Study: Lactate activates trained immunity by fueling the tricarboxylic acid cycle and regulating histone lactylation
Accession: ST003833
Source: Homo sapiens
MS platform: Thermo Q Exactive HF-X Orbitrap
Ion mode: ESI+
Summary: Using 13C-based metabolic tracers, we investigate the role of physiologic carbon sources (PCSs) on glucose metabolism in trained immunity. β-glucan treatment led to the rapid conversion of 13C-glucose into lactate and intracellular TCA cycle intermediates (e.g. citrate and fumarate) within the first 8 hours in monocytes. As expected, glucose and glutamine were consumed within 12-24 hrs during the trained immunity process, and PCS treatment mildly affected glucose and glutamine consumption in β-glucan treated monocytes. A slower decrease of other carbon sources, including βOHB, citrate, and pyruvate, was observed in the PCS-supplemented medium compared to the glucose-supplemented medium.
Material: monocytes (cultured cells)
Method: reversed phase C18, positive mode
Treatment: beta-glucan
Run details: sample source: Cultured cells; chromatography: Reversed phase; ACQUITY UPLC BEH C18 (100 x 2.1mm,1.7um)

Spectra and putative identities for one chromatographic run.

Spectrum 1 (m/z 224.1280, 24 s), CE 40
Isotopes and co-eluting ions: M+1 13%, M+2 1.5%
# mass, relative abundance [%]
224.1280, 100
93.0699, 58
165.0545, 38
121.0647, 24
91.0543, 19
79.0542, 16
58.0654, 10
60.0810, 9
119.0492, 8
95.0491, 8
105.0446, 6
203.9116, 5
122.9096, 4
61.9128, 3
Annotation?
Composition C12H18NO3+; not identified further. Confidence 1.00.
Candidates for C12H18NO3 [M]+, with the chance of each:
tyrosine betaine, C[N+](C)(C)C(Cc1ccc(O)cc1)C(=O)O 10%
C[N+](C)(C)CC(OC(=O)O)c1ccccc1 (in silico) 5%
none of these 85%
Peak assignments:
58.0654: C3H8N+
60.0810: C3H10N+
79.0542: C6H7+
91.0543: C7H7+
93.0699: C7H9+
95.0491: C6H7O+
119.0492: C8H7O+
121.0647: C8H9O+
165.0545: C9H9O3+
224.1280: C12H18NO3+ (precursor)

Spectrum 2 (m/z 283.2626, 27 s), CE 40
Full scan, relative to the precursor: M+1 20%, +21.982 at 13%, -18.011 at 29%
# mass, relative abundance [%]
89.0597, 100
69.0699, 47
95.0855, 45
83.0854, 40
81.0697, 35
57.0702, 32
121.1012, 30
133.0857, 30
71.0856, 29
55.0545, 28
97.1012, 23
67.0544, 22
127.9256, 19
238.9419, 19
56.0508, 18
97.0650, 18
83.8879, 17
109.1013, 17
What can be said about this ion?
Composition C18H35O2+; not identified further. Confidence 1.00.
Peak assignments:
55.0545: C4H7+
57.0702: C4H9+
67.0544: C5H7+
69.0699: C5H9+
71.0856: C5H11+
81.0697: C6H9+
83.0854: C6H11+
95.0855: C7H11+
97.0650: C6H9O+
97.1012: C7H13+
109.1013: C8H13+
121.1012: C9H13+

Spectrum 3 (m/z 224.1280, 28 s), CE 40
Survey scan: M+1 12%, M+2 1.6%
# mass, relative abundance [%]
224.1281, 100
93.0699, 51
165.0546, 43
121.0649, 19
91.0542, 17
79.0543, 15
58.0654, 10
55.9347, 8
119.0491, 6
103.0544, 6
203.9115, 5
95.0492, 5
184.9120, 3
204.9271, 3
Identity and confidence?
Composition C12H18NO3+; not identified further. Confidence 1.00.
Candidates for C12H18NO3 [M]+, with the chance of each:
tyrosine betaine, C[N+](C)(C)C(Cc1ccc(O)cc1)C(=O)O 10%
C[N+](C)(C)CC(OC(=O)O)c1ccccc1 (in silico) 5%
none of these 85%
Peak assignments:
58.0654: C3H8N+
79.0543: C6H7+
91.0542: C7H7+
93.0699: C7H9+
95.0492: C6H7O+
103.0544: C8H7+
119.0491: C8H7O+
121.0649: C8H9O+
165.0546: C9H9O3+
224.1281: C12H18NO3+ (precursor)

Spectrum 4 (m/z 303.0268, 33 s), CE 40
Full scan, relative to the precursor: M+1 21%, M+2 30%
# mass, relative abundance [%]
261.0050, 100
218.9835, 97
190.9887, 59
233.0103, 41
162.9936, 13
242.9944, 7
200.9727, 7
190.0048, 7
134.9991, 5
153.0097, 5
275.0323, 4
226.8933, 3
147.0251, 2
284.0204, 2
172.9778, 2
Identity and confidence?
No confident match or formula.

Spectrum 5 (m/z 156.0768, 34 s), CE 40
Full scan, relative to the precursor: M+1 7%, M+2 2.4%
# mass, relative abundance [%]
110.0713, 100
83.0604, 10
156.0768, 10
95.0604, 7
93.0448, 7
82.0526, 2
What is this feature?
Level 2: histidine | C6H9N3O2 | [M+H]+ | NC(Cc1c[nH]cn1)C(=O)O Regioisomers cannot be ruled out by MS2. (Organic acids and derivatives > Carboxylic acids and derivatives).
Peak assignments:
83.0604: C4H7N2+ from *Cc1c[nH]cn1
93.0448: C5H5N2+
95.0604: C5H7N2+
110.0713: C5H8N3+ histidine immonium
156.0768: C6H10N3O2+ (precursor)

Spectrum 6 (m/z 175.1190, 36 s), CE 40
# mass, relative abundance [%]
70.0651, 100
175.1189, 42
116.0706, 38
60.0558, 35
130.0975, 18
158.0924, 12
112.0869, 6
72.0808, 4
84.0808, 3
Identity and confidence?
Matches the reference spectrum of Arginine. Formula C6H14N4O2, ion [M+H]+, structure N=C(N)NCCCC(N)C(=O)O. Stereochemistry is not determined. Belongs to Organic acids and derivatives / Carboxylic acids and derivatives.
Peak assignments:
70.0651: C4H8N+
72.0808: C4H10N+
112.0869: C5H10N3+
116.0706: C5H10NO2+ from *CCCC(N)C(=O)O
130.0975: C5H12N3O+
158.0924: C6H12N3O2+
175.1189: C6H15N4O2+ (precursor)

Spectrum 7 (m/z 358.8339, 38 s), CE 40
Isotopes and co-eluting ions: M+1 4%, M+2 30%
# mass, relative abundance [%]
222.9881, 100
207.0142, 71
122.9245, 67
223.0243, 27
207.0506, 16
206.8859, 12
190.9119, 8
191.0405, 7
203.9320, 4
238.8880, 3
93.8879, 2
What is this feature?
Unknown.

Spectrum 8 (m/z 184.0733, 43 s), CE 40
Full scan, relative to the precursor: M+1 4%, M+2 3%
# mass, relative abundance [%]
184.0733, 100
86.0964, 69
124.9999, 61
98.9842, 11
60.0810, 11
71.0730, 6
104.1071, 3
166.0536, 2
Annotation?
Composition C5H15NO4P+; not identified further. Confidence 1.00.
Peak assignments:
60.0810: C3H10N+
86.0964: C5H12N+
98.9842: H4O4P+
104.1071: C5H14NO+
124.9999: C2H6O4P+
184.0733: C5H15NO4P+ (precursor)

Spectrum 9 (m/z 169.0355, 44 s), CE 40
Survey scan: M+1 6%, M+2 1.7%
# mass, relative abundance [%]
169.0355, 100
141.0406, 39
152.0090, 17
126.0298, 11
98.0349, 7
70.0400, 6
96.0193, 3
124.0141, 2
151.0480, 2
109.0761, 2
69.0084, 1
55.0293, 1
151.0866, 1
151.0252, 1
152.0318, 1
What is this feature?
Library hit: Uric acid; C5H4N4O3; [M+H]+; c1(=O)[nH]c(=O)[nH]c2[nH]c(=O)[nH]c12. A positional isomer or stereoisomer could give the same spectrum. Compound class: Organoheterocyclic compounds / Imidazopyrimidines.
Peak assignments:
96.0193: C3H2N3O+
98.0349: C3H4N3O+
124.0141: C4H2N3O2+
126.0298: C4H4N3O2+
141.0406: C4H5N4O2+
151.0252: C5H3N4O2+
169.0355: C5H5N4O3+ (precursor)

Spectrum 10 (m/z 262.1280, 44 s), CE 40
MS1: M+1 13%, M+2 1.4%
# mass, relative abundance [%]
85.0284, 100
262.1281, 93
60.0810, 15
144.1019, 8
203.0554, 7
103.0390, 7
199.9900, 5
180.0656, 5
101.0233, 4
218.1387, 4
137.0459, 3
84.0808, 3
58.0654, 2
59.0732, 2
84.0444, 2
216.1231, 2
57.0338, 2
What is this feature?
[M+H]+ of CAR 4:1;O2, C11H19NO6 (rule-based lipid annotation). Only the carbons, unsaturation and extra oxygens of the chain are known.
Peak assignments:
60.0810: C3H10N+
85.0284: C4H5O2+
101.0233: C4H5O3+
103.0390: C4H7O3+
144.1019: C7H14NO2+
180.0656: C9H10NO3+
203.0554: C8H11O6+
262.1281: C11H20NO6+ (precursor)

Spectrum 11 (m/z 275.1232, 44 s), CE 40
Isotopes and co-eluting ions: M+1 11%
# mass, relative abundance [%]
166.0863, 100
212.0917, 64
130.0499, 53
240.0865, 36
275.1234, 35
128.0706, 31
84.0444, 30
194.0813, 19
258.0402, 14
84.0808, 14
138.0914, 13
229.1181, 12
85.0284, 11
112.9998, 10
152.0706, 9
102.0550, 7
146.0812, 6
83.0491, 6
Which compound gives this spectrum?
Likely formula C11H18N2O6 ([M+H]+, ion C11H19N2O6+). Likely class: Carboxylic acids and derivatives. Confidence 0.91.
Peak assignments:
83.0491: C5H7O+
84.0444: C4H6NO+
84.0808: C5H10N+
85.0284: C4H5O2+
102.0550: C4H8NO2+
128.0706: C6H10NO2+
130.0499: C5H8NO3+
138.0914: C8H12NO+
146.0812: C6H12NO3+
152.0706: C8H10NO2+
166.0863: C9H12NO2+
194.0813: C10H12NO3+
212.0917: C10H14NO4+
229.1181: C10H17N2O4+
240.0865: C11H14NO5+
275.1234: C11H19N2O6+ (precursor)

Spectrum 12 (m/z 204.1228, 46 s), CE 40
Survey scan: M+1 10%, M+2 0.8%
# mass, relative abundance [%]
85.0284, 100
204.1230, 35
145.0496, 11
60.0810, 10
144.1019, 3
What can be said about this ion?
Composition C9H18NO4+; not identified further. Likely class: Carboxylic acids and derivatives. Confidence 1.00.
Peak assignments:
60.0810: C3H10N+
85.0284: C4H5O2+
145.0496: C6H9O4+
204.1230: C9H18NO4+ (precursor)

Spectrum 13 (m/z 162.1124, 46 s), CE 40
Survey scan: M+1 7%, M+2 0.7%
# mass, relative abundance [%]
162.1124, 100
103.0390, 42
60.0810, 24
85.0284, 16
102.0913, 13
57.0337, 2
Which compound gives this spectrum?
Composition C7H16NO3+; not identified further. Confidence 1.00.
Peak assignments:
60.0810: C3H10N+
85.0284: C4H5O2+
102.0913: C5H12NO+
103.0390: C4H7O3+
162.1124: C7H16NO3+ (precursor)

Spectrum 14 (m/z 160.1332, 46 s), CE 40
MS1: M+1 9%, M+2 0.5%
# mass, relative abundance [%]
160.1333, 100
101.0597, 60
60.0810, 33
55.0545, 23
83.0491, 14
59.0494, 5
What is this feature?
Composition C8H18NO2+; not identified further. Confidence 1.00.
Peak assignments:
55.0545: C4H7+
59.0494: C3H7O+
60.0810: C3H10N+
83.0491: C5H7O+
101.0597: C5H9O2+
160.1333: C8H18NO2+ (precursor)

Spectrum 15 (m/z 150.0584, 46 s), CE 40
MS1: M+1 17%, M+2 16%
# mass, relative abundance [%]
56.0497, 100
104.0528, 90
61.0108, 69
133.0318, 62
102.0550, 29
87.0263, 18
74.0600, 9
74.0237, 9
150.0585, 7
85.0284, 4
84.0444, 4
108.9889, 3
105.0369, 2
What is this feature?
Methionine, C5H11NO2S, [M+H]+, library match (level 2). SMILES CSCCC(N)C(=O)O Regioisomers cannot be ruled out by MS2. Compound class: Carboxylic acids and derivatives.
Peak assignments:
56.0497: C3H6N+
61.0108: C2H5S+
74.0237: C2H4NO2+
74.0600: C3H8NO+
84.0444: C4H6NO+
85.0284: C4H5O2+
87.0263: C4H7S+
102.0550: C4H8NO2+
104.0528: C4H10NS+
105.0369: C4H9OS+
133.0318: C5H9O2S+
150.0585: C5H12NO2S+ (precursor)

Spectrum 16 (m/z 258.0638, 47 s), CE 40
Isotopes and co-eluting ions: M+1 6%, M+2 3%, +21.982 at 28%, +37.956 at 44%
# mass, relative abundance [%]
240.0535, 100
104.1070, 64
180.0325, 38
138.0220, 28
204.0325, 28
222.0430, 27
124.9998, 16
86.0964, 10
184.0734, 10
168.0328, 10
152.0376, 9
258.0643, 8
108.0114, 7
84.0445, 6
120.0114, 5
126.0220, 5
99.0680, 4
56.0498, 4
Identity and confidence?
Likely formula C7H15NO7S ([M+H]+, ion C7H16NO7S+). Confidence 0.95.
Candidates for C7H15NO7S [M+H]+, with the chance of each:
O=CC(O)C(O)C(O)CNCCS(=O)(=O)O (in silico) 20%
none of these 80%
Peak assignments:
84.0445: C4H6NO+
86.0964: C5H12N+
104.1070: C5H14NO+
108.0114: C2H6NO2S+
120.0114: C3H6NO2S+
126.0220: C2H8NO3S+
138.0220: C3H8NO3S+
152.0376: C4H10NO3S+
168.0328: C4H10NO4S+
180.0325: C5H10NO4S+
204.0325: C7H10NO4S+
222.0430: C7H12NO5S+
240.0535: C7H14NO6S+
258.0643: C7H16NO7S+ (precursor)

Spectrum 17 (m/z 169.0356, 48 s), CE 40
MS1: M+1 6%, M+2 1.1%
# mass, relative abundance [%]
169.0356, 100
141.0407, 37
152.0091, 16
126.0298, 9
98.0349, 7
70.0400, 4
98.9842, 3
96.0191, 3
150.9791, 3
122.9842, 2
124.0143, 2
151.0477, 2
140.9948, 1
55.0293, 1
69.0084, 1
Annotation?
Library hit: Uric acid; C5H4N4O3; [M+H]+; O=c1[nH]c(=O)c2[nH]c(=O)[nH]c2[nH]1. No standard was run, so an isomer is possible. Compound class: Organoheterocyclic compounds > Imidazopyrimidines.
Peak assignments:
96.0191: C3H2N3O+
98.0349: C3H4N3O+
124.0143: C4H2N3O2+
126.0298: C4H4N3O2+
141.0407: C4H5N4O2+
169.0356: C5H5N4O3+ (precursor)

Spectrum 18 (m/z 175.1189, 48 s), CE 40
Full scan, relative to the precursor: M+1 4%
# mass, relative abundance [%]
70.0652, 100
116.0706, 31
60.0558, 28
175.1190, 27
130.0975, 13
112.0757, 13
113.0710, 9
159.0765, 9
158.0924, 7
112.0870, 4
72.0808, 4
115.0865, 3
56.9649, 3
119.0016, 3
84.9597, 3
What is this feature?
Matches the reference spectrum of Arginine. Formula C6H14N4O2, ion [M+H]+, structure N=C(N)NCCCC(N)C(=O)O. Compound class: Organic acids and derivatives / Carboxylic acids and derivatives.
Peak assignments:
70.0652: C4H8N+
72.0808: C4H10N+
112.0870: C5H10N3+
116.0706: C5H10NO2+ from *CCCC(N)C(=O)O
130.0975: C5H12N3O+
158.0924: C6H12N3O2+
175.1190: C6H15N4O2+ (precursor)

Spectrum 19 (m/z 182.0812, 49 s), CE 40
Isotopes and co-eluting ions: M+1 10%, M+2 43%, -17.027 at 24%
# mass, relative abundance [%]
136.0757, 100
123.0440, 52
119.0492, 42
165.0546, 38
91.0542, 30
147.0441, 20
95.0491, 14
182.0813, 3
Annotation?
[M+H]+ of Tyrosine (C9H11NO3); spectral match. NC(Cc1ccc(O)cc1)C(=O)O Isomers are not excluded. Belongs to Carboxylic acids and derivatives.
Peak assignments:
91.0542: C7H7+
95.0491: C6H7O+
119.0492: C8H7O+
123.0440: C7H7O2+
136.0757: C8H10NO+
147.0441: C9H7O2+
165.0546: C9H9O3+
182.0813: C9H12NO3+ (precursor)

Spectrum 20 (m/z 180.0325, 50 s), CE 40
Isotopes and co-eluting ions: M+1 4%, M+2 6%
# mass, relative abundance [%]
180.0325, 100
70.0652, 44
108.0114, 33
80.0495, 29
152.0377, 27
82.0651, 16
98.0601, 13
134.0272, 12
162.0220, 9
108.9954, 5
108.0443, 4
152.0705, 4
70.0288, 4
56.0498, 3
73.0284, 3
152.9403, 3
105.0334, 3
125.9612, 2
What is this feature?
Composition C5H10NO4S+; not identified further. May be an in-source fragment. Confidence 0.99.
Peak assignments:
56.0498: C3H6N+
70.0288: C3H4NO+
70.0652: C4H8N+
73.0284: C3H5O2+
80.0495: C5H6N+
82.0651: C5H8N+
98.0601: C5H8NO+
108.0114: C2H6NO2S+
108.9954: C2H5O3S+
134.0272: C4H8NO2S+
152.0377: C4H10NO3S+
162.0220: C5H8NO3S+
180.0325: C5H10NO4S+ (precursor)

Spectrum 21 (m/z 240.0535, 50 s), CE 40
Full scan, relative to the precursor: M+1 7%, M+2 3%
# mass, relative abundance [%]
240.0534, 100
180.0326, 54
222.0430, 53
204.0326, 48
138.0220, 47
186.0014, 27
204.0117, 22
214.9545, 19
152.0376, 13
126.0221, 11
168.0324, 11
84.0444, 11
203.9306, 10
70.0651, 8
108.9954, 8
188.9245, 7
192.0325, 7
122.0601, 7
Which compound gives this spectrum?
Composition C7H14NO6S+; not identified further. Confidence 0.97.
Candidates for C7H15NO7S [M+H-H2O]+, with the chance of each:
O=CC(O)C(O)C(O)CNCCS(=O)(=O)O (in silico) 22%
none of these 78%
Peak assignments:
70.0651: C4H8N+
84.0444: C4H6NO+
108.9954: C2H5O3S+
122.0601: C7H8NO+
126.0221: C2H8NO3S+
138.0220: C3H8NO3S+
152.0376: C4H10NO3S+
168.0324: C4H10NO4S+
180.0326: C5H10NO4S+
192.0325: C6H10NO4S+
204.0326: C7H10NO4S+
222.0430: C7H12NO5S+
240.0534: C7H14NO6S+ (precursor)

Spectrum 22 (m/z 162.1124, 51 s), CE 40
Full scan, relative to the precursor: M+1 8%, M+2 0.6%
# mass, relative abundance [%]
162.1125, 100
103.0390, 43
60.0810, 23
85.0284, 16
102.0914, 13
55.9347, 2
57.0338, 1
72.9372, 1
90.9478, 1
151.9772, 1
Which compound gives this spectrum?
Composition C7H16NO3+; not identified further. Confidence 1.00.
Peak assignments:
60.0810: C3H10N+
85.0284: C4H5O2+
102.0914: C5H12NO+
103.0390: C4H7O3+
162.1125: C7H16NO3+ (precursor)

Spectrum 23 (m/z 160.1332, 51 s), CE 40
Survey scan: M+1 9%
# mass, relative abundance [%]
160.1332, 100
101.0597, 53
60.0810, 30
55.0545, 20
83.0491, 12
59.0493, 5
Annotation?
Composition C8H18NO2+; not identified further. Confidence 1.00.
Peak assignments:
55.0545: C4H7+
59.0493: C3H7O+
60.0810: C3H10N+
83.0491: C5H7O+
101.0597: C5H9O2+
160.1332: C8H18NO2+ (precursor)

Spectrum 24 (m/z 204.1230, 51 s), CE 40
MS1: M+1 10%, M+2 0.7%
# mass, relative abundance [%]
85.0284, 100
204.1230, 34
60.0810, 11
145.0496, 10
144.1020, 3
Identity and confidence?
Composition C9H18NO4+; not identified further. Likely class: Carboxylic acids and derivatives. Confidence 1.00.
Peak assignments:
60.0810: C3H10N+
85.0284: C4H5O2+
145.0496: C6H9O4+
204.1230: C9H18NO4+ (precursor)

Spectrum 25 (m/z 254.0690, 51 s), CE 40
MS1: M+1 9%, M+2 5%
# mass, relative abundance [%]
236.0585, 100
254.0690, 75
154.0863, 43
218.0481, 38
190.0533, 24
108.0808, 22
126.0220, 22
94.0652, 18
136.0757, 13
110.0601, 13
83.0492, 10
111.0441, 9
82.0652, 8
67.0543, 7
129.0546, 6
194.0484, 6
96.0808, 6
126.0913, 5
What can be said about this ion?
Likely formula C8H15NO6S ([M+H]+, ion C8H16NO6S+). Confidence 0.79.
Peak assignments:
67.0543: C5H7+
82.0652: C5H8N+
83.0492: C5H7O+
94.0652: C6H8N+
96.0808: C6H10N+
108.0808: C7H10N+
110.0601: C6H8NO+
111.0441: C6H7O2+
126.0220: C2H8NO3S+
126.0913: C7H12NO+
129.0546: C6H9O3+
136.0757: C8H10NO+
154.0863: C8H12NO2+
190.0533: C7H12NO3S+
194.0484: C6H12NO4S+
218.0481: C8H12NO4S+
236.0585: C8H14NO5S+
254.0690: C8H16NO6S+ (precursor)

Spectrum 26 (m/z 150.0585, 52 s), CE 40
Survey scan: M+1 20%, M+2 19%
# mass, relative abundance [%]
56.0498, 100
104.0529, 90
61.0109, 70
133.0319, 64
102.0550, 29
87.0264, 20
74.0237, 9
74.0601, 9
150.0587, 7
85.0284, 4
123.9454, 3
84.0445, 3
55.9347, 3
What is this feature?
Methionine, C5H11NO2S, [M+H]+, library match (level 2). SMILES CSCCC(N)C(=O)O Regioisomers cannot be ruled out by MS2. Class: Carboxylic acids and derivatives.
Peak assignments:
56.0498: C3H6N+
61.0109: C2H5S+
74.0237: C2H4NO2+
74.0601: C3H8NO+
84.0445: C4H6NO+
85.0284: C4H5O2+
87.0264: C4H7S+
102.0550: C4H8NO2+
104.0529: C4H10NS+
133.0319: C5H9O2S+
150.0587: C5H12NO2S+ (precursor)

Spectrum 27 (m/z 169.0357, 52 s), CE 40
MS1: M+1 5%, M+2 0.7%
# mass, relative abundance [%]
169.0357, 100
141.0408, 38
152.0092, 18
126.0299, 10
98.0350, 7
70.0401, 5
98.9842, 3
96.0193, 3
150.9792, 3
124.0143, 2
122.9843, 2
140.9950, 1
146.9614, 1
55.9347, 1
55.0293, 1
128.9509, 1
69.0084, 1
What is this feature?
Neutral formula C5H4N4O3 ([M+H]+); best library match Uric acid, SMILES c1(=O)[nH]c(=O)[nH]c2[nH]c(=O)[nH]c12. Class: Organoheterocyclic compounds > Imidazopyrimidines.
Peak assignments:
96.0193: C3H2N3O+
98.0350: C3H4N3O+
124.0143: C4H2N3O2+
126.0299: C4H4N3O2+
141.0408: C4H5N4O2+
169.0357: C5H5N4O3+ (precursor)

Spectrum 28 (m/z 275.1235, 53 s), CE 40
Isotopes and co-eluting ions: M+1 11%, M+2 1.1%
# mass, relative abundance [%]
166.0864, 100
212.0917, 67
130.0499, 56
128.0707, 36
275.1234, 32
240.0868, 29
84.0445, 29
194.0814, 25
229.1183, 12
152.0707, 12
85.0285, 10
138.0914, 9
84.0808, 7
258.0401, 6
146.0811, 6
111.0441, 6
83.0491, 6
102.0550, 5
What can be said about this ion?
Likely formula C11H18N2O6 ([M+H]+, ion C11H19N2O6+). Likely class: Carboxylic acids and derivatives. Confidence 0.91.
Peak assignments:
83.0491: C5H7O+
84.0445: C4H6NO+
84.0808: C5H10N+
85.0285: C4H5O2+
102.0550: C4H8NO2+
111.0441: C6H7O2+
128.0707: C6H10NO2+
130.0499: C5H8NO3+
138.0914: C8H12NO+
146.0811: C6H12NO3+
152.0707: C8H10NO2+
166.0864: C9H12NO2+
194.0814: C10H12NO3+
212.0917: C10H14NO4+
229.1183: C10H17N2O4+
240.0868: C11H14NO5+
275.1234: C11H19N2O6+ (precursor)

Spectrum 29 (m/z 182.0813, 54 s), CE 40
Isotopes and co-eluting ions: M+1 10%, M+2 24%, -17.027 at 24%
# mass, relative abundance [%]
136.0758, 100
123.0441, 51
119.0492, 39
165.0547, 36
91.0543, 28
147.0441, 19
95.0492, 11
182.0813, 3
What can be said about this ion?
Neutral formula C9H11NO3 ([M+H]+); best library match Tyrosine, SMILES NC(Cc1ccc(O)cc1)C(=O)O. Regioisomers cannot be ruled out by MS2. Compound class: Organic acids and derivatives > Carboxylic acids and derivatives.
Peak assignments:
91.0543: C7H7+
95.0492: C6H7O+
119.0492: C8H7O+
123.0441: C7H7O2+
136.0758: C8H10NO+
147.0441: C9H7O2+
165.0547: C9H9O3+
182.0813: C9H12NO3+ (precursor)
